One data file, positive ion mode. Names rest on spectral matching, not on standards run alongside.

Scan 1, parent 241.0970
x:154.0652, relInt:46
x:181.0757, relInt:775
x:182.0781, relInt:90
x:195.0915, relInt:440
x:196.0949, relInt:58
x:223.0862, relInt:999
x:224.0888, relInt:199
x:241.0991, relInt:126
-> Level 2: 3-(9H-pyrido(3,4-b)indol-1-yl)propanoic acid | C14H12N2O2 | [M+H]+ | O=C(O)CCc1nccc2c1[nH]c1ccccc12. Retention time: 2.9 min.
Annotated peaks: 223.0862 = C14H11N2O+ loss of H2O; 195.0915 = C13H11N2+ loss of CH2O2; 181.0757 = C12H9N2+ from *Cc1nccc2c1[nH]c1ccccc12; 154.0652 = C11H8N+ loss of C3H5NO2

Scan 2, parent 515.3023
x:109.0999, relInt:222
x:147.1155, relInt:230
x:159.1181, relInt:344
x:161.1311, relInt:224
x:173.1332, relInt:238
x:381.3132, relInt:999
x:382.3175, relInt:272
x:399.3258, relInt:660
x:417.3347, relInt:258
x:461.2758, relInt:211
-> C27H48O8S, [M+H-H2O]+, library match (level 2). SMILES CC(CCCC(C)(O)COS(=O)(=O)O)C1CCC2C3C(O)CC4CC(O)CCC4(C)C3CC(O)C12C A positional isomer or stereoisomer could give the same spectrum. Retention time: 4.4 min.
Annotated peaks: 417.3347 = C27H45O3+ loss of H2O4S; 399.3258 = C24H47O2S+; 381.3132 = C24H45OS+; 173.1332 = C10H21S+; 161.1311 = C12H17+; 159.1181 = C9H19S+; 147.1155 = C11H15+; 109.0999 = C8H13+

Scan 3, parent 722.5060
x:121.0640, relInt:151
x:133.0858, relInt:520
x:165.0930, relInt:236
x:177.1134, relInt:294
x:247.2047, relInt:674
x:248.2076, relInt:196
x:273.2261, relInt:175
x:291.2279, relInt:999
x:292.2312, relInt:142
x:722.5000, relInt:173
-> The ion is C37H72NO12+. Retention time: 6.4 min.
Annotated peaks: 722.5000 = precursor; 291.2279 = C19H31O2+; 247.2047 = C17H27O+; 133.0858 = C6H13O3+; 121.0640 = C8H9O+

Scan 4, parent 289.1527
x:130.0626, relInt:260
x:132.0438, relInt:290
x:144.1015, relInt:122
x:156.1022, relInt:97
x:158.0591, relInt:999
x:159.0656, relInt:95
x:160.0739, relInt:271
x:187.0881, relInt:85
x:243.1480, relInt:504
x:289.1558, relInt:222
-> C16H21N2O3+; most likely C16H20N2O3 as [M+H]+. No structure assigned. Class: Carboxylic acids and derivatives. Retention time: 2.9 min.
Possible structures for C16H20N2O3 [M+H]+ (probability): CC(C)CC1NC(C(=O)O)CC12C(=O)Nc1ccccc12 (in silico) 0.18; other 0.82
Annotated peaks: 289.1558 = precursor; 243.1480 = C15H19N2O+ loss of CH2O2; 160.0739 = C10H10NO+; 158.0591 = C10H8NO+; 156.1022 = C8H14NO2+; 144.1015 = C7H14NO2+; 132.0438 = C8H6NO+

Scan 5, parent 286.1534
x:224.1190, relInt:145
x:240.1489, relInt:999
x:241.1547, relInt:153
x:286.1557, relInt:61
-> C16H20N3O2+; most likely C16H19N3O2 as [M+H]+. No structure assigned. Retention time: 5.0 min.
Annotated peaks: 286.1557 = precursor; 240.1489 = C15H18N3+ loss of CH2O2

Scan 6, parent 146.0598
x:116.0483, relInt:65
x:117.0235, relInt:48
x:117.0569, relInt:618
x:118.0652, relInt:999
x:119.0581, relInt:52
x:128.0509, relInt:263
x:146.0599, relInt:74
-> The ion is C9H8NO+. Retention time: 3.1 min.
Annotated peaks: 146.0599 = precursor; 118.0652 = C8H8N+ loss of CO; 116.0483 = C8H6N+ loss of CH2O

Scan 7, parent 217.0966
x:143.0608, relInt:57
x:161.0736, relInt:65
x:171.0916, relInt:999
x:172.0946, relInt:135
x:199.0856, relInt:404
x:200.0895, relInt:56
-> C12H13N2O2+; most likely C12H12N2O2 as [M+H]+. No structure assigned. Retention time: 3.0 min.
Possible structures for C12H12N2O2 [M+H]+ (probability): 3-(4-methylquinazolin-2-yl)propanoic acid, Cc1nc(CCC(=O)O)nc2ccccc12 0.16; other 0.84
Annotated peaks: 199.0856 = C12H11N2O+ loss of H2O; 171.0916 = C11H11N2+ loss of CH2O2; 143.0608 = C9H7N2+ loss of C3H6O2

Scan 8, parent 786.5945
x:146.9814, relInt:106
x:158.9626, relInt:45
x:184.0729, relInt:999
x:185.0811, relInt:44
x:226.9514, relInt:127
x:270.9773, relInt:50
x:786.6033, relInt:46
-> The ion is C44H85NO8P+. Class: Glycerophospholipids. Retention time: 10.4 min.
Annotated peaks: 786.6033 = precursor; 185.0811 = C9H13O4+

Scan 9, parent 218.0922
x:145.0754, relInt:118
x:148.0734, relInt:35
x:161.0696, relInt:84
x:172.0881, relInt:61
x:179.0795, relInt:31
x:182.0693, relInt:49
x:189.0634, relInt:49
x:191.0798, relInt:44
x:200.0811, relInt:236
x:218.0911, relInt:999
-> C11H12N3O2+; most likely C11H11N3O2 as [M+H]+. No structure assigned. Retention time: 1.2 min.
Annotated peaks: 218.0911 = precursor; 200.0811 = C11H10N3O+ loss of H2O; 191.0798 = C10H11N2O2+ loss of HCN; 189.0634 = C10H9N2O2+ loss of CH3N; 182.0693 = C11H8N3+ loss of 2 H2O; 179.0795 = C9H11N2O2+ loss of C2HN; 161.0696 = C9H9N2O+ loss of C2H3NO; 148.0734 = C9H10NO+ loss of C2H2N2O; 145.0754 = C9H9N2+ loss of C2H3NO2

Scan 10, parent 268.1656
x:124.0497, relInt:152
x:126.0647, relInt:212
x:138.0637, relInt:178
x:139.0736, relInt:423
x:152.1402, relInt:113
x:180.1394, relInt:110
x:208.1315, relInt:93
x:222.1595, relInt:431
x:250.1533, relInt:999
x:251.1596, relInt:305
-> C13H22N3O3+; most likely C13H21N3O3 as [M+H]+. No structure assigned. Retention time: 3.3 min.
Annotated peaks: 250.1533 = C13H20N3O2+ loss of H2O; 222.1595 = C12H20N3O+ loss of CH2O2; 208.1315 = C12H18NO2+ loss of CH4N2O; 139.0736 = C8H11O2+; 126.0647 = C5H8N3O+; 124.0497 = C5H6N3O+

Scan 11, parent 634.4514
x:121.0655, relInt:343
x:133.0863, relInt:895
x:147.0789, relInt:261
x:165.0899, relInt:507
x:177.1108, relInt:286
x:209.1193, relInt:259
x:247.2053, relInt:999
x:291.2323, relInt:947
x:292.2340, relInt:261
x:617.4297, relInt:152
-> The ion is C33H64NO10+. Retention time: 6.5 min.
Annotated peaks: 291.2323 = C19H31O2+; 247.2053 = C17H27O+; 177.1108 = C8H17O4+; 165.0899 = C10H13O2+; 147.0789 = C10H11O+; 133.0863 = C6H13O3+; 121.0655 = C8H9O+

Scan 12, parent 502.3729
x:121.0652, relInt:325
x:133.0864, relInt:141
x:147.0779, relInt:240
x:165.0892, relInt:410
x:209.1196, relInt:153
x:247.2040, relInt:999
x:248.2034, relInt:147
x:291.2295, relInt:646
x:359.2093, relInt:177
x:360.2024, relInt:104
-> C27H52NO7+; most likely C27H48O7 as [M+NH4]+. No structure assigned. Retention time: 6.5 min.
Possible structures for C27H48O7 [M+NH4]+ (probability): CCCCCCC(C)(C)c1ccc(OCCOCCOCCOCCOCCOCCO)cc1 0.24; CCCCCCCCCc1ccc(OCCOCCOCCOCCOCCOCCO)cc1 0.22; CCCCCCCCCc1ccccc1OCCOCCOCCOCCOCCOCCO 0.04; other 0.50
Annotated peaks: 360.2024 = C17H30NO7+; 247.2040 = C17H27O+; 165.0892 = C10H13O2+; 121.0652 = C8H9O+

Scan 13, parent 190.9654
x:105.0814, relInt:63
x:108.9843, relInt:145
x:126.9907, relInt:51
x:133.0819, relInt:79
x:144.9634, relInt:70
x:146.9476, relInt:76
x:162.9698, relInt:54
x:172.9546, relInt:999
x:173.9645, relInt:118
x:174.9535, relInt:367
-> C7H5Cl2O2+; most likely C7H4Cl2O2 as [M+H]+. No structure assigned. Class: Benzene and substituted derivatives. Retention time: 4.2 min.
Possible structures for C7H4Cl2O2 [M+H]+ (probability): 2,4-Dichlorobenzoic acid, O=C(O)c1ccc(Cl)cc1Cl 0.45; 2,6-dichlorobenzoic acid, O=C(O)c1c(Cl)cccc1Cl 0.05; 2,5-dichlorobenzoic acid, O=C(O)c1cc(Cl)ccc1Cl 0.05; other 0.45
Annotated peaks: 172.9546 = C7H3Cl2O+ loss of H2O; 162.9698 = C6H5Cl2O+ loss of CO

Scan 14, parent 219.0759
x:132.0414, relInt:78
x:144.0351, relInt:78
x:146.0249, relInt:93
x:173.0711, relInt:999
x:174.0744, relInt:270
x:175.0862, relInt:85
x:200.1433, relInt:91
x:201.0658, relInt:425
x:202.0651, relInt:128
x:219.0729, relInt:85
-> C11H11N2O3+; most likely C11H10N2O3 as [M+H]+. No structure assigned. Retention time: 2.6 min.
Annotated peaks: 219.0729 = precursor; 201.0658 = C11H9N2O2+ loss of H2O; 175.0862 = C10H11N2O+ loss of CO2; 173.0711 = C10H9N2O+ loss of CH2O2

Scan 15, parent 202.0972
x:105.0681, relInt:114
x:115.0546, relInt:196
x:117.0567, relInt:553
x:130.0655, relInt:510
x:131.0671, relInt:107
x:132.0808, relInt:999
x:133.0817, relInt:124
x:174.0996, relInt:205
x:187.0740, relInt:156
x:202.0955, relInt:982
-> The ion is C11H12N3O+. Retention time: 2.6 min.
Annotated peaks: 202.0955 = precursor; 132.0808 = C9H10N+ loss of C2H2N2O; 130.0655 = C9H8N+ loss of C2H4N2O; 115.0546 = C9H7+ loss of C2H5N3O; 105.0681 = C8H9+ loss of C3H3N3O

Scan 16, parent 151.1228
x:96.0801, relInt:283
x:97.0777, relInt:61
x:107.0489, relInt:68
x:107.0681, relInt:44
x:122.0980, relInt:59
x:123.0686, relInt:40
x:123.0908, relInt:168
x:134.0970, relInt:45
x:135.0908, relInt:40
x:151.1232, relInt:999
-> C9H15N2+; most likely C9H14N2 as [M+H]+. No structure assigned. Retention time: 0.8 min.
Possible structures for C9H14N2 [M+H]+ (probability): 2-ethyl-3,5,6-trimethylpyrazine, CCc1nc(C)c(C)nc1C 0.29; other 0.71
Annotated peaks: 151.1232 = precursor; 135.0908 = C8H11N2+ loss of CH4; 134.0970 = C9H12N+ loss of NH3; 123.0908 = C7H11N2+ loss of C2H4; 96.0801 = C6H10N+ loss of C3H5N

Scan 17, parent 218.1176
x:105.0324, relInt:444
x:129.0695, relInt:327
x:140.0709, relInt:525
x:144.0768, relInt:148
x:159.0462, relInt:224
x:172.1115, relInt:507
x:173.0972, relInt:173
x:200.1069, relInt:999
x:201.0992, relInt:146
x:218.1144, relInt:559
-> The ion is C13H16NO2+. Retention time: 3.7 min.
Possible structures for C13H15NO2 [M+H]+ (probability): Securinine, O=C1C=C2C=CC3CC2(O1)C1CCCCN31 0.10; O=C1C=C2C3C=CCC2(O1)C1CCCCN31 0.06; O=C1C=C2C=CC3CC2C2(CCCCN32)O1 0.04; other 0.80
Annotated peaks: 218.1144 = precursor; 200.1069 = C13H14NO+ loss of H2O; 172.1115 = C12H14N+ loss of CH2O2; 140.0709 = C7H10NO2+ loss of C6H6; 129.0695 = C10H9+ loss of C3H7NO2; 105.0324 = C7H5O+

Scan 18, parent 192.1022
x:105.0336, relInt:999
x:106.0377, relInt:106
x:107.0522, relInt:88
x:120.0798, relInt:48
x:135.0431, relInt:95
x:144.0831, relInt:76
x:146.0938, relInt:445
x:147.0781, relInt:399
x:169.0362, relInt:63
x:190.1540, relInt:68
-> The ion is C11H14NO2+. Retention time: 3.3 min.
Annotated peaks: 147.0781 = C10H11O+ loss of CH3NO; 135.0431 = C8H7O2+ loss of C3H7N; 120.0798 = C8H10N+ loss of C3H4O2; 105.0336 = C7H5O+ loss of C4H9NO

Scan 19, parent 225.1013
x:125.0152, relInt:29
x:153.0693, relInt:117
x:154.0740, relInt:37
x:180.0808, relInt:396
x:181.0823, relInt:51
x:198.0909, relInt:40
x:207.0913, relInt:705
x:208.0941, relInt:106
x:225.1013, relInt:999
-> The ion is C14H13N2O+. Retention time: 3.5 min.
Annotated peaks: 225.1013 = precursor; 207.0913 = C14H11N2+ loss of H2O; 198.0909 = C13H12NO+ loss of HCN; 180.0808 = C13H10N+ loss of CH3NO; 153.0693 = C12H9+ loss of C2H4N2O

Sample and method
Source given for the study: animalia
Mass spectrometer: maXis
Preparation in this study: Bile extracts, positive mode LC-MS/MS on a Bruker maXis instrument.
Material: bile
Method: positive mode LC-MS/MS, maXis
Dataset: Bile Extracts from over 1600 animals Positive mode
Keywords: Bile Acids, Animals, Bile Salts
